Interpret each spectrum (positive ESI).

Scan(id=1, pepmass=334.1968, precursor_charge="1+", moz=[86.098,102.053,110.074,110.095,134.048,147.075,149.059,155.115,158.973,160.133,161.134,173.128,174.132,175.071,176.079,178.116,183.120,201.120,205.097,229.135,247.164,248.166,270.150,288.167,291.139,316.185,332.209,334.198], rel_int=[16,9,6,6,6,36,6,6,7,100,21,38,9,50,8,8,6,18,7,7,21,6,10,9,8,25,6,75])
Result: C14H28N3O6+; most likely C14H27N3O6 as [M+H]+. No structure assigned. Class: Polypeptides. Confidence 0.94. RT = 154 s.
Ranked candidates for C14H27N3O6 [M+H]+: CCOC(=O)C(CC(C)C)NC(=O)C(CO)NC(=O)C(N)CO (in silico): 12%; not listed: 88%
Peaks: 110.095: C7H12N+; 147.075: C5H11N2O3+; 149.059: C9H9O2+; 160.133: C8H18NO2+; 173.128: C8H17N2O2+; 175.071: C6H11N2O4+; 205.097: C11H13N2O2+; 247.164: C11H23N2O4+ (loss of C3H5NO2); 316.185: C14H26N3O5+ (loss of H2O); 334.198: C14H28N3O6+ (precursor)

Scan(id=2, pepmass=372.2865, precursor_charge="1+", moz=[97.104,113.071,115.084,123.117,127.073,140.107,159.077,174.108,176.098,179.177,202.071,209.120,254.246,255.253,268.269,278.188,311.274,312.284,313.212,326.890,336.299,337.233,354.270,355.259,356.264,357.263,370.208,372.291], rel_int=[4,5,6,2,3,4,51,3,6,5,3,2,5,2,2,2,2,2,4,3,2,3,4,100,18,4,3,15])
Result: C19H38N3O4+; most likely C19H37N3O4 as [M+H]+. No structure assigned. Class: Carboxylic acids and derivatives. Confidence 0.95. RT = 309 s.
Peaks: 113.071: C5H9N2O+; 159.077: C6H11N2O3+; 254.246: C16H32NO+; 313.212: C16H29N2O4+ (loss of C3H9N); 355.259: C19H35N2O4+ (loss of NH3)

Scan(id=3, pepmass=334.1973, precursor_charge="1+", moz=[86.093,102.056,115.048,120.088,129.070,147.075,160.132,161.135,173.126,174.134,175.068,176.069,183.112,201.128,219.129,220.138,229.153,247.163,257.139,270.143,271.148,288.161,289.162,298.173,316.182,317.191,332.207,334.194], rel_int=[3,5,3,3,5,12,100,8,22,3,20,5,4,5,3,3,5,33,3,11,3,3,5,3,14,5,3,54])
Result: C14H28N3O6+; most likely C14H27N3O6 as [M+H]+. No structure assigned. Class: Polypeptides. Confidence 0.96. RT = 156 s.
Ranked candidates for C14H27N3O6 [M+H]+: CCOC(=O)C(CC(C)C)NC(=O)C(CO)NC(=O)C(N)CO (in silico): 12%; not listed: 88%
Peaks: 102.056: C4H8NO2+; 129.070: C10H9+; 147.075: C5H11N2O3+; 160.132: C8H18NO2+; 229.153: C11H21N2O3+; 247.163: C11H23N2O4+ (loss of C3H5NO2); 270.143: C12H20N3O4+ (loss of C2H8O2); 334.194: C14H28N3O6+ (precursor)

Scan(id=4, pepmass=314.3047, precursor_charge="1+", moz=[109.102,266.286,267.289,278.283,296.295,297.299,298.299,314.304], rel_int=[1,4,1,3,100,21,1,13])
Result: C19H40NO2+; most likely C19H39NO2 as [M+H]+. No structure assigned. Confidence 0.99. RT = 345 s.
Peaks: 296.295: C19H38NO+ (loss of H2O); 314.304: C19H40NO2+ (precursor)

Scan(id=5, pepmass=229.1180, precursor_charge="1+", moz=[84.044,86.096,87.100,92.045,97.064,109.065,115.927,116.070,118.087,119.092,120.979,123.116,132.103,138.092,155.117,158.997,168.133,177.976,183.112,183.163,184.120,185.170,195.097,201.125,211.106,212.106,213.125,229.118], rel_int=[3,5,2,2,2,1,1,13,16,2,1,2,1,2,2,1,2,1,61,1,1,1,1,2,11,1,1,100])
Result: [M+H]+ of C10H16N2O4. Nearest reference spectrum Pyroglutamylvaline, CC(C)C(NC(=O)C1CCC(=O)N1)C(=O)O; the fit is partial, so an isomer is as likely. (Organic acids and derivatives > Carboxylic acids and derivatives). RT = 91 s.
Peaks: 84.044: C4H6NO+; 86.096: C5H12N+; 116.070: C5H10NO2+; 118.087: C5H12NO2+; 138.092: C8H12NO+ (loss of C2H5NO3); 155.117: C8H15N2O+ (loss of C2H2O3); 183.112: C9H15N2O2+ (loss of CH2O2); 211.106: C10H15N2O3+ (loss of H2O); 229.118: C10H17N2O4+ (precursor)

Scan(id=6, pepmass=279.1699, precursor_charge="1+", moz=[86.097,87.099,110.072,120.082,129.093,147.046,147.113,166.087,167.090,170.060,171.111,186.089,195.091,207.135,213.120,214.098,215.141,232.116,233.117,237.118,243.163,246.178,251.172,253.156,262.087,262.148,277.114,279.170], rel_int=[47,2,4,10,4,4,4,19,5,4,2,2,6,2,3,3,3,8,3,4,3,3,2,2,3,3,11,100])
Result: C15H23N2O3+; most likely C15H22N2O3 as [M+H]+. No structure assigned. Class: Carboxylic acids and derivatives. Confidence 0.94. RT = 149 s.
Ranked candidates for C15H22N2O3 [M+H]+: H-Leu-Phe-OH, CC(C)CC(N)C(=O)NC(Cc1ccccc1)C(=O)O: 14%; H-Ile-Phe, CCC(C)C(N)C(=O)NC(Cc1ccccc1)C(=O)O: 6%; not listed: 80%
Peaks: 86.097: C5H12N+; 147.113: C6H15N2O2+; 166.087: C9H12NO2+; 195.091: C13H11N2+ (loss of C2H12O3); 253.156: C13H21N2O3+ (loss of C2H2); 279.170: C15H23N2O3+ (precursor)

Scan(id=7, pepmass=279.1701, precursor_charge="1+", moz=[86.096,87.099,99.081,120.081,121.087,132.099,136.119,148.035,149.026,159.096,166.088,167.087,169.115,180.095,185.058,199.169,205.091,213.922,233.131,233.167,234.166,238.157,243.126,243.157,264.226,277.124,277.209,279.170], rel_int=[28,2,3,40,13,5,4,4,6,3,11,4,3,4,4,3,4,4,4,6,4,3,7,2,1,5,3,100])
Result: C15H23N2O3+; most likely C15H22N2O3 as [M+H]+. No structure assigned. Class: Carboxylic acids and derivatives. Confidence 0.91. RT = 148 s.
Ranked candidates for C15H22N2O3 [M+H]+: H-Leu-Phe-OH, CC(C)CC(N)C(=O)NC(Cc1ccccc1)C(=O)O: 20%; H-Ile-Phe, CCC(C)C(N)C(=O)NC(Cc1ccccc1)C(=O)O: 7%; not listed: 73%
Peaks: 86.096: C5H12N+; 99.081: C6H11O+; 120.081: C8H10N+; 279.170: C15H23N2O3+ (precursor)

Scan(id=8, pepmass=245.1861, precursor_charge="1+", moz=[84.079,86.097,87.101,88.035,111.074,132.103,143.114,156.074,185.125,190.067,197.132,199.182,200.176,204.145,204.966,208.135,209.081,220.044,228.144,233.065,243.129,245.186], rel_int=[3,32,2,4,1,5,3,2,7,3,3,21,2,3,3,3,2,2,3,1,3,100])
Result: C12H25N2O3+; most likely C12H24N2O3 as [M+H]+. No structure assigned. Class: Carboxylic acids and derivatives. Confidence 0.97. RT = 124 s.
Ranked candidates for C12H24N2O3 [M+H]+: H-Leu-Ile-OH, CCC(C)C(NC(=O)C(N)CC(C)C)C(=O)O: 12%; 2-(2-aminohexanoylamino)-4-methylpentanoic acid, CCCCC(N)C(=O)NC(CC(C)C)C(=O)O: 6%; not listed: 82%
Peaks: 86.097: C5H12N+; 199.182: C11H23N2O+ (loss of CH2O2); 245.186: C12H25N2O3+ (precursor)

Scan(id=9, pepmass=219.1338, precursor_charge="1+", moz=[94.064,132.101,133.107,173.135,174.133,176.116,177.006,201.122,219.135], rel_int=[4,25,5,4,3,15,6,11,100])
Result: Composition C9H19N2O4+; not identified further. Class: Carboxylic acids and derivatives. Confidence 0.99. RT = 48 s.
Peaks: 94.064: C6H8N+; 132.101: C6H14NO2+ (loss of C3H5NO2); 201.122: C9H17N2O3+ (loss of H2O); 219.135: C9H19N2O4+ (precursor)

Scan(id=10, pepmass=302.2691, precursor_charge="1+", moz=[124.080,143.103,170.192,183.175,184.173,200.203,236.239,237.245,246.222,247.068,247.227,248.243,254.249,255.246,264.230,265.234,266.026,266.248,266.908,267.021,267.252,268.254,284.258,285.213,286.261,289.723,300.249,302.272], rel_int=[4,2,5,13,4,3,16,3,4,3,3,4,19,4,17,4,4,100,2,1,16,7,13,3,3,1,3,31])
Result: Composition C17H36NO3+; not identified further. Another ion of the same compound would help confirm this. Confidence 0.93. RT = 277 s.
Peaks: 183.175: C12H23O+; 254.249: C16H32NO+ (loss of CH4O2); 266.248: C17H32NO+ (loss of 2 H2O); 284.258: C17H34NO2+ (loss of H2O)

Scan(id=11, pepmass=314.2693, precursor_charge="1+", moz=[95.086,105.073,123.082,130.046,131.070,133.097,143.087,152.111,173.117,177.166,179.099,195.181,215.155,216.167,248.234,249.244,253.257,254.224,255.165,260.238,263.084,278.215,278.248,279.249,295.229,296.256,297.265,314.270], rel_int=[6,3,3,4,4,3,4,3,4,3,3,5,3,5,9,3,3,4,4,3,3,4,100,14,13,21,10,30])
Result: C18H36NO3+; most likely C18H35NO3 as [M+H]+. No structure assigned. Confidence 0.92. RT = 270 s.
Peaks: 95.086: C7H11+; 173.117: C9H17O3+; 278.248: C18H32NO+ (loss of 2 H2O); 296.256: C18H34NO2+ (loss of H2O); 314.270: C18H36NO3+ (precursor)

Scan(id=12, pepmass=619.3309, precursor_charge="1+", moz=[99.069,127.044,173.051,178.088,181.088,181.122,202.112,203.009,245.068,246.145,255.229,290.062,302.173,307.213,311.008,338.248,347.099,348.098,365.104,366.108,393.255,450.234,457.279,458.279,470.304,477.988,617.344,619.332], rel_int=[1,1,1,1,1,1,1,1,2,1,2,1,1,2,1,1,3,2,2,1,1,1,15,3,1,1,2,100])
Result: C28H52NaO13+; most likely C28H52O13 as [M+Na]+. No structure assigned. Another ion of the same compound would help confirm this. Confidence 0.92. RT = 267 s.
Peaks: 181.122: C11H17O2+; 307.213: C15H31O6+; 619.332: C28H52NaO13+ (precursor)

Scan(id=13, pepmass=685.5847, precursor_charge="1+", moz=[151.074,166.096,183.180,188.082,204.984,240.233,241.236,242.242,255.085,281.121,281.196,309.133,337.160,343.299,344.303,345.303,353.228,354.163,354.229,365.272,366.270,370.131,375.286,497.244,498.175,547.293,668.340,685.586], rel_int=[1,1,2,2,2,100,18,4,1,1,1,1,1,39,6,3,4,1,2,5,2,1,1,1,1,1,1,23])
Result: Composition C38H77N4O6+; not identified further. Confidence 0.97. RT = 278 s.
Ranked candidates for C19H38N2O3 [2M+H]+: Lauramidopropyl betaine, CCCCCCCCCCCC(=O)NCCC[N+](C)(C)CC(=O)[O-]: 30%; not listed: 70%
Peaks: 240.233: C15H30NO+; 343.299: C24H39O+; 353.228: C27H29+; 685.586: C38H77N4O6+ (precursor)

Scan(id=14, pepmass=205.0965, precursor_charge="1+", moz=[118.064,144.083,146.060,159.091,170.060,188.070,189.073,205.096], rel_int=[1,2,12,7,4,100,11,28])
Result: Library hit: Tryptophan; C11H12N2O2; [M+H]+; NC(Cc1c[nH]c2ccccc12)C(=O)O. The isomer O=C(O)CNCc1c[nH]c2ccccc12 fits about as well. Belongs to Organoheterocyclic compounds > Indoles and derivatives. RT = 46 s.
Peaks: 118.064: C8H8N+ (loss of C3H5NO2); 146.060: C9H8NO+ (loss of C2H5NO); 159.091: C10H11N2+ (loss of CH2O2); 170.060: C11H8NO+ (loss of H2O + NH3); 188.070: C11H10NO2+ (loss of NH3); 205.096: C11H13N2O2+ (precursor)

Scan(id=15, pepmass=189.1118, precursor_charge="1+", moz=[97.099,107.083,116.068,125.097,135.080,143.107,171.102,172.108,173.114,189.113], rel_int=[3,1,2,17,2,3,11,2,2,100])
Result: [M+H]+, C9H16O4, O=C(O)CCCCCCCC(=O)O, Azelaic acid [level 2] Shorthand FA 9:1;O2. Class: Fatty Acyls. RT = 184 s.
Peaks: 125.097: C8H13O+ (loss of CH2O2 + H2O); 135.080: C9H11O+ (loss of 3 H2O); 143.107: C8H15O2+ (loss of CH2O2); 171.102: C9H15O3+ (loss of H2O); 189.113: C9H17O4+ (precursor)

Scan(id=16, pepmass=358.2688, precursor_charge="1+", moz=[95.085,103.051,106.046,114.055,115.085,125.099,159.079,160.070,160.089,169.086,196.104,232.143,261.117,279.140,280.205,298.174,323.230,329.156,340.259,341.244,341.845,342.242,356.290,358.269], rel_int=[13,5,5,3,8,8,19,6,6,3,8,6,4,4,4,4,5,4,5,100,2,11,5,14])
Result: C18H36N3O4+; most likely C18H35N3O4 as [M+H]+. No structure assigned. Confidence 0.82. RT = 293 s.
Peaks: 95.085: C7H11+; 103.051: C3H7N2O2+; 115.085: C5H11N2O+; 160.070: C5H10N3O3+; 323.230: C18H31N2O3+ (loss of H2O + NH3); 340.259: C18H34N3O3+ (loss of H2O); 341.244: C18H33N2O4+ (loss of NH3); 358.269: C18H36N3O4+ (precursor)

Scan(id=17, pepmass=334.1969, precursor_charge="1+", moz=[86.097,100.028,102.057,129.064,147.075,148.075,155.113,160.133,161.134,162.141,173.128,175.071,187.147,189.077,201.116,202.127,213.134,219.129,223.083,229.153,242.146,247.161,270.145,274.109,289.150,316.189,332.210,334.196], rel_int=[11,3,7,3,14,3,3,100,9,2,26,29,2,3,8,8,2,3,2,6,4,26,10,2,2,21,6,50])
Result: C14H28N3O6+; most likely C14H27N3O6 as [M+H]+. No structure assigned. Class: Polypeptides. Confidence 0.96. RT = 155 s.
Ranked candidates for C14H27N3O6 [M+H]+: CCOC(=O)C(CC(C)C)NC(=O)C(CO)NC(=O)C(N)CO (in silico): 12%; not listed: 88%
Peaks: 86.097: C5H12N+; 147.075: C5H11N2O3+; 160.133: C8H18NO2+; 173.128: C8H17N2O2+; 175.071: C6H11N2O4+; 229.153: C11H21N2O3+; 270.145: C12H20N3O4+ (loss of C2H8O2); 334.196: C14H28N3O6+ (precursor)

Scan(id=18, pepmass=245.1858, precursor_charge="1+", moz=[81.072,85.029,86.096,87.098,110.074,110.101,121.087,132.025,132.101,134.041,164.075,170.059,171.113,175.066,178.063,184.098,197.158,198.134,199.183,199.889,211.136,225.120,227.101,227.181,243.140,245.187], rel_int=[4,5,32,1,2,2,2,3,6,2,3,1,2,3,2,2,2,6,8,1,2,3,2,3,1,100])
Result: C12H25N2O3+; most likely C12H24N2O3 as [M+H]+. No structure assigned. Class: Carboxylic acids and derivatives. Confidence 0.93. RT = 125 s.
Ranked candidates for C12H24N2O3 [M+H]+: Leucylleucine, CC(C)CC(N)C(=O)NC(CC(C)C)C(=O)O: 25%; H-Leu-Ile-OH, CCC(C)C(NC(=O)C(N)CC(C)C)C(=O)O: 9%; not listed: 66%
Peaks: 85.029: C4H5O2+; 86.096: C5H12N+; 132.101: C6H14NO2+; 171.113: C8H15N2O2+ (loss of C4H10O); 245.187: C12H25N2O3+ (precursor)

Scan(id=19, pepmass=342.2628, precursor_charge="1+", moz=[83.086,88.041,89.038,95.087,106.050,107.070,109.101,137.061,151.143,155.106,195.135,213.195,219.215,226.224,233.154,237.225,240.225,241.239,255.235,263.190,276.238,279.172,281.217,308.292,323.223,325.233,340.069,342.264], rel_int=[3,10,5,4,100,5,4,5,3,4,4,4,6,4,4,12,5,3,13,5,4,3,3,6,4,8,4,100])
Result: Composition C19H36NO4+; not identified further. Class: Carboxylic acids and derivatives. Confidence 0.97. RT = 333 s.
Peaks: 89.038: C7H5+; 106.050: C3H8NO3+; 107.070: C4H11O3+; 342.264: C19H36NO4+ (precursor)

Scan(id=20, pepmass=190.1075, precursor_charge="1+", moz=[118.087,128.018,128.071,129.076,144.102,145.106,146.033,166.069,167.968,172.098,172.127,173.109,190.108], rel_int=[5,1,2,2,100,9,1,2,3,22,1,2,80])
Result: Composition C8H16NO4+; not identified further. Class: Carboxylic acids and derivatives. Confidence 1.00. RT = 124 s.
Peaks: 118.087: C5H12NO2+ (loss of C3H4O2); 144.102: C7H14NO2+ (loss of CH2O2); 172.098: C8H14NO3+ (loss of H2O); 190.108: C8H16NO4+ (precursor)

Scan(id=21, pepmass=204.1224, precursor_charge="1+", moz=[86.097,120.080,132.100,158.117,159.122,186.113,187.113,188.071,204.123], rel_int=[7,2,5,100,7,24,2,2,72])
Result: Composition C9H18NO4+; not identified further. Class: Carboxylic acids and derivatives. Confidence 0.92. RT = 155 s.
Peaks: 86.097: C5H12N+; 158.117: C8H16NO2+ (loss of CH2O2); 186.113: C9H16NO3+ (loss of H2O); 204.123: C9H18NO4+ (precursor)

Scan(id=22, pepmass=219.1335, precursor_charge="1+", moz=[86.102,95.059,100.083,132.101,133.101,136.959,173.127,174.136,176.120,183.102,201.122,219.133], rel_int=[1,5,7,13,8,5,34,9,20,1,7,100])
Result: C9H19N2O4+; most likely C9H18N2O4 as [M+H]+. No structure assigned. Class: Carboxylic acids and derivatives. Confidence 0.95. RT = 47 s.
Ranked candidates for C9H18N2O4 [M+H]+: Serylleucine, CC(C)CC(NC(=O)C(N)CO)C(=O)O: 6%; CC(C)CC(NC(=O)C(O)CN)C(=O)O: 5%; Ser-Ile, CCC(C)C(NC(=O)C(N)CO)C(=O)O: 3%; not listed: 86%
Peaks: 132.101: C6H14NO2+ (loss of C3H5NO2); 173.127: C8H17N2O2+ (loss of CH2O2); 201.122: C9H17N2O3+ (loss of H2O); 219.133: C9H19N2O4+ (precursor)

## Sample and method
Species: Homo sapiens
MS platform: maXis
Preparation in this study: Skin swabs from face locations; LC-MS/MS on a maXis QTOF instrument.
Sample metadata: material: facial skin swab; time: day 14, 0 hours after use; treatment: Colgate facial cleanser
Study: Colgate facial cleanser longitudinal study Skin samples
